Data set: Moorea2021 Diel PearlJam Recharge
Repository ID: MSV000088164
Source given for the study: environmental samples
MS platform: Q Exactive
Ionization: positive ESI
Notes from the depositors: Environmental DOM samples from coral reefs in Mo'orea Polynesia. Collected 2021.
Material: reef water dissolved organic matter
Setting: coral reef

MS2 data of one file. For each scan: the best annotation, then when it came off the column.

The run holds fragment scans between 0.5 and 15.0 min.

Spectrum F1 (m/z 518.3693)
m/z 89.060[100] / 133.086[61] / 289.216[36] / 121.065[27] C8H9O+ / 161.096[25] C11H13O+ / 147.081[24] C10H11O+ / 245.191[22] C17H25O+ / 359.206[19] C18H31O7+ loss of C9H21NO / 483.332[17] C27H47O7+ loss of H2O + NH3 / 133.065[16] C9H9O+ / 165.091[15] C10H13O2+ / 501.343[15] C27H49O8+ loss of NH3 / 205.123[12] C13H17O2+ / 87.044[12] C4H7O2+ / 399.238[12] / 177.113[12] / 93.070[10] C7H9+ / 175.112[8] C12H15O+ / 135.079[8] / 131.071[7] C6H11O3+ / 107.086[7] C8H11+ / 145.102[7] C11H13+
What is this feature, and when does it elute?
Likely formula C27H48O8 ([M+NH4]+, ion C27H52NO8+). Likely class: Benzene and substituted derivatives. Elutes at 9.25 min.

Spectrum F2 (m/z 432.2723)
m/z 103.075[100] C5H11O2+ / 119.086[90] C9H11+ / 135.081[33] C9H11O+ / 303.121[21] C15H20NaO5+ loss of C8H19N / 107.086[13] C8H11+ / 201.052[8] C10H10NaO3+ / 129.055[4] / 215.068[3] / 83.049[3] / 91.054[3] / 331.131[3] / 147.066[2] / 281.139[2] / 415.248[2] / 111.044[2]
Annotation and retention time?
The ion is C23H39NNaO5+. Another ion of the same compound would help confirm this. Elutes at 9.72 min.

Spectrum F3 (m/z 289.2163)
m/z 271.206[100] C19H27O+ loss of H2O / 85.065[100] C5H9O+ / 109.101[37] C8H13+ loss of C11H16O2 / 289.217[31] precursor / 271.170[24] / 187.112[24] C13H15O+ loss of C6H14O / 95.086[17] C7H11+ loss of C12H18O2 / 243.175[16] C17H23O+ loss of C2H6O / 215.143[15] C15H19O+ loss of C4H10O / 81.070[13] C6H9+ / 191.143[12] C13H19O+ loss of C6H10O / 243.211[12] C18H27+ loss of CH2O2 / 159.117[12] C12H15+ loss of C7H14O2 / 121.101[11] C9H13+ loss of C10H16O2 / 107.085[11] C8H11+ loss of C11H18O2 / 145.102[10] C11H13+ loss of C8H16O2 / 163.112[9] C11H15O+ loss of C8H14O / 253.195[9] C19H25+ loss of 2 H2O / 229.159[8] C16H21O+ loss of C3H8O / 123.117[8] C9H15+ loss of C10H14O2 / 143.070[8] / 144.074[7]
Identity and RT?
The ion is C19H29O2+. Elutes at 10.00 min.

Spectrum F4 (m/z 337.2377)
m/z 237.149[100] C14H21O3+ loss of C6H12O / 139.076[66] C8H11O2+ loss of C12H22O2 / 83.086[36] C6H11+ / 193.123[30] C12H17O2+ loss of C8H16O2 / 219.138[29] C14H19O2+ loss of C6H14O2 / 95.049[26] C6H7O+ / 175.112[12] C12H15O+ loss of C8H18O3 / 133.101[11] C10H13+ / 107.086[11] C8H11+ / 119.086[10] C9H11+ / 121.101[10] C9H13+ / 93.070[10] C7H9+ / 135.117[9] C10H15+ / 145.102[9] C11H13+ loss of C9H20O4 / 163.112[8] C11H15O+ loss of C9H18O3 / 159.117[8] C12H15+ loss of C8H18O4 / 173.132[8] C13H17+ loss of C7H16O4 / 95.086[8] C7H11+ / 177.128[7] C12H17O+ loss of C8H16O3 / 123.081[6] C8H11O+ / 147.117[6] C11H15+ loss of C9H18O4 / 105.070[6] C8H9+
Which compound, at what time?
The ion is C20H33O4+. Elutes at 9.56 min.

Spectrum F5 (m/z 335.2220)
m/z 201.164[100] C15H21+ loss of C5H10O4 / 89.060[34] / 335.222[27] precursor / 93.070[17] C7H9+ / 119.086[16] C9H11+ / 145.101[15] C11H13+ loss of C9H18O4 / 109.101[15] C8H13+ / 271.206[15] C19H27O+ loss of CH2O2 + H2O / 318.178[12] / 95.086[12] C7H11+ / 247.169[11] C16H23O2+ loss of C4H8O2 / 159.117[9] C12H15+ loss of C8H16O4 / 105.070[9] C8H9+ / 133.101[9] C10H13+ / 107.086[8] C8H11+ / 81.070[8] C6H9+ / 317.214[8] / 199.148[7] C15H19+ loss of C5H12O4 / 299.200[7] / 121.101[7] C9H13+ / 173.132[6] C13H17+ loss of C7H14O4 / 131.085[6] C10H11+
Which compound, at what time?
Likely formula C20H30O4 ([M+H]+, ion C20H31O4+). Elutes at 9.61 min.
Ranked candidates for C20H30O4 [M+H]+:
- CC(C)C1(O)C=C2C(=O)CC3C(C)(C(=O)O)CCCC3(C)C2CC1 (0.08)
- CC1(C(=O)O)CCCC2(C)C3CC4OC(C)(C)C4(O)C=C3CCC12 (0.04)
- not listed (0.88)

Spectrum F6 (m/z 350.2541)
m/z 257.175[100] C14H25O4+ loss of C3H11NO2 / 135.117[14] C10H15+ / 243.159[14] / 153.128[9] C10H17O+ loss of C7H19NO5 / 301.201[8] C16H29O5+ loss of CH7NO / 151.097[6] C6H15O4+ loss of C11H21NO2 / 231.159[6] C12H23O4+ loss of C5H13NO2 / 95.086[5] C7H11+ / 81.070[5] C6H9+ / 89.060[4] C4H9O2+ / 109.101[4] C8H13+ / 107.086[4] C8H11+ / 125.096[3] / 93.070[3] / 103.075[3] / 121.101[3] / 83.086[3] / 163.112[3] / 97.065[3] / 225.148[3] / 203.128[3] / 133.086[3]
Which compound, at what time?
Likely formula C17H32O6 ([M+NH4]+, ion C17H36NO6+). Elutes at 10.04 min.

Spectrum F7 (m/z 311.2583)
m/z 95.086[100] C7H11+ / 81.070[55] C6H9+ / 109.101[46] C8H13+ / 123.117[20] C9H15+ loss of C10H20O3 / 113.096[18] C7H13O+ loss of C12H22O2 / 121.101[14] C9H13+ loss of C10H22O3 / 133.101[13] C10H13+ loss of C9H22O3 / 279.232[13] / 243.211[12] / 147.117[11] C11H15+ loss of C8H20O3 / 93.070[11] C7H9+ / 107.086[10] C8H11+ / 83.086[10] C6H11+ / 135.117[10] C10H15+ loss of C9H20O3 / 261.222[10] / 293.246[9] / 161.133[8] C12H17+ loss of C7H18O3 / 173.133[8] / 149.133[7] C11H17+ loss of C8H18O3 / 165.128[7] C11H17O+ loss of C8H18O2 / 119.086[7] C9H11+ loss of C10H24O3 / 159.117[7]
Identity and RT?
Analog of FA 20:2; mass difference +1.9793, +O -CH2. Ion C19H35O3+, neutral C19H34O3. The scaffold is a hypothesis. Elutes at 9.99 min.

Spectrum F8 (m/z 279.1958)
m/z 261.185[100] C17H25O2+ loss of H2O / 95.086[58] C7H11+ loss of C10H16O3 / 107.086[57] C8H11+ loss of C9H16O3 / 121.101[55] C9H13+ loss of C8H14O3 / 237.128[54] / 109.101[46] C8H13+ loss of C9H14O3 / 203.143[46] C14H19O+ loss of C3H8O2 / 81.070[46] C6H9+ loss of C11H18O3 / 105.070[43] C8H9+ loss of C9H18O3 / 243.175[41] C17H23O+ loss of 2 H2O / 173.132[30] C13H17+ loss of C4H10O3 / 131.085[30] C10H11+ loss of C7H16O3 / 133.101[30] C10H13+ loss of C7H14O3 / 93.070[28] C7H9+ loss of C10H18O3 / 149.023[28] / 123.117[27] C9H15+ loss of C8H12O3 / 145.102[24] C11H13+ loss of C6H14O3 / 159.116[23] C12H15+ loss of C5H12O3 / 135.117[21] C10H15+ loss of C7H12O3 / 139.111[19] C9H15O+ loss of C8H12O2 / 161.132[19] C12H17+ loss of C5H10O3 / 147.116[19] C11H15+ loss of C6H12O3
Identity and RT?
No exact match. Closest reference: 5-hydroxyculmorin, CC1(C)C(O)CCC2(C)C3C(O)CC2(C)C(O)C31 ([M+H-H2O]+ 237.1849), shifted by +42.0106 (+C2H2O). That gives C17H27O3+. The formula is firmer than the structure. Elutes at 9.83 min.

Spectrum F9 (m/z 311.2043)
m/z 311.204[100] precursor / 235.152[26] C15H23S+ loss of C3H8O2 / 201.164[21] C15H21+ loss of C3H10O2S / 111.026[11] C6H7S+ / 175.148[6] C13H19+ loss of C5H12O2S / 103.076[5] C5H11O2+ / 91.054[5] C7H7+ / 95.086[5] C7H11+ / 107.086[5] C8H11+ / 105.070[5] C8H9+ / 209.117[4] / 153.091[4] C9H13O2+ loss of C9H18S / 109.102[4] C8H13+ / 81.070[4] C6H9+ / 119.086[4] C9H11+ loss of C9H20O2S / 159.117[3] C12H15+ loss of C6H16O2S / 293.190[3] / 177.164[3] C13H21+ loss of C5H10O2S / 145.102[3] C11H13+ loss of C7H18O2S / 133.101[3] C10H13+ loss of C8H18O2S / 123.117[3] C9H15+ loss of C9H16O2S / 83.086[3] C6H11+
Annotation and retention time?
Precursor ion composition C18H31O2S+; no structure assigned. Elutes at 9.64 min.

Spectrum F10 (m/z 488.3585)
m/z 169.123[100] C10H17O2+ / 153.091[67] C9H13O2+ / 209.154[40] C13H21O2+ / 253.180[36] C15H25O3+ / 215.128[22] C11H19O4+ / 107.086[18] C8H11+ / 123.117[17] C9H15+ / 271.190[16] C15H27O4+ / 179.107[16] C11H15O2+ / 197.117[13] C11H17O3+ / 195.138[11] C12H19O2+ / 213.149[10] C12H21O3+ / 103.039[10] C4H7O3+ / 227.164[10] C13H23O3+ / 125.096[10] C8H13O+ / 151.112[9] C10H15O+ / 235.169[9] C15H23O2+ / 83.086[8] C6H11+ / 87.044[7] C4H7O2+ / 135.081[7] C9H11O+ / 171.102[7] C9H15O3+ / 149.133[7] C11H17+
Identity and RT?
Likely formula C26H46O7 ([M+NH4]+, ion C26H50NO7+). Elutes at 9.39 min.

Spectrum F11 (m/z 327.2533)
m/z 277.217[100] C18H29O2+ loss of CH6O2 / 113.096[95] C7H13O+ / 85.101[81] C6H13+ / 95.086[73] C7H11+ / 121.101[72] C9H13+ / 98.984[52] / 81.070[49] C6H9+ / 139.112[49] C9H15O+ loss of C10H20O3 / 309.244[44] / 93.070[39] C7H9+ / 149.096[34] C10H13O+ loss of C9H22O3 / 183.138[31] C11H19O2+ loss of C8H16O2 / 147.117[31] C11H15+ loss of C8H20O4 / 165.128[30] C11H17O+ loss of C8H18O3 / 107.086[29] C8H11+ / 295.227[28] C18H31O3+ loss of CH4O / 155.107[23] C9H15O2+ loss of C10H20O2 / 79.054[20] C6H7+ / 217.144[19] C11H21O4+ loss of C8H14 / 109.101[19] C8H13+ / 167.107[17] C10H15O2+ loss of C9H20O2 / 131.086[15] C10H11+ loss of C9H24O4
Identity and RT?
Likely formula C19H34O4 ([M+H]+, ion C19H35O4+). Likely class: Fatty Acyls. Elutes at 10.15 min.

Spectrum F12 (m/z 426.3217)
m/z 154.123[100] C9H16NO+ / 172.133[47] C9H18NO2+ / 326.233[18] C18H32NO4+ loss of C6H12O / 109.101[12] C8H13+ / 308.223[10] C18H30NO3+ loss of C6H14O2 / 201.028[9] / 95.086[7] C7H11+ / 89.060[6] / 390.300[6] C24H40NO3+ loss of 2 H2O / 163.076[6] C10H11O2+ / 121.101[5] C9H13+ / 119.086[5] C9H11+ / 107.086[5] C8H11+ / 408.312[4] C24H42NO4+ loss of H2O / 93.070[4] C7H9+ / 131.086[4] / 137.096[4] / 133.102[3] / 135.117[3] / 81.070[3] / 105.034[3] / 283.178[3]
Identity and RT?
The ion is C24H44NO5+. Elutes at 9.95 min.
